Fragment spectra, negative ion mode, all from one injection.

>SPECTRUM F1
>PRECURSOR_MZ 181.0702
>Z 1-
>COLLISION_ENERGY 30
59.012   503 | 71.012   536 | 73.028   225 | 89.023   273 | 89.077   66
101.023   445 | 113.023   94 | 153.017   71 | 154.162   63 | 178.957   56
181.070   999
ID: Tentative: Mannitol (C6H14O6, [M-H]-), C(O)C(O)C(O)C(O)C(O)CO, or a close isomer. Observed at 1.9 min.
Peak formulas, by exact mass: m/z 59.012 C2H3O2-; m/z 71.012 C3H3O2-; m/z 73.028 C3H5O2-; m/z 89.023 C3H5O3-; m/z 101.023 C4H5O3-; m/z 181.070 C6H13O6- (precursor)

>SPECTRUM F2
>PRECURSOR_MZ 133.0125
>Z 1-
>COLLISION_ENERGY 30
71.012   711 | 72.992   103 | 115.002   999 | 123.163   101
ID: Composition C4H5O5-; not identified further. (p = 0.92). Observed at 1.9 min.
Peak formulas, by exact mass: m/z 71.012 C3H3O2-; m/z 72.992 C2HO3-; m/z 115.002 C4H3O4-

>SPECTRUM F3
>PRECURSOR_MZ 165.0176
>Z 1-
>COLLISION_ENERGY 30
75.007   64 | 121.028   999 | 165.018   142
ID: Likely formula C8H6O4 ([M-H]-, ion C8H5O4-). (p = 0.92). Observed at 1.9 min.
Peak formulas, by exact mass: m/z 121.028 C7H5O2-; m/z 165.018 C8H5O4- (precursor)

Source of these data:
Organism or sample type: Homo sapiens
Mass spectrometer: Thermo Q Exactive Plus Orbitrap
Study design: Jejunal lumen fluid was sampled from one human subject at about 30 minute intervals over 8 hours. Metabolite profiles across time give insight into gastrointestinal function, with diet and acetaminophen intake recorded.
Run details: method: HILIC, negative mode; material: jejunum lumen supernatant; time: time point 6; factor: Time point 6
Title: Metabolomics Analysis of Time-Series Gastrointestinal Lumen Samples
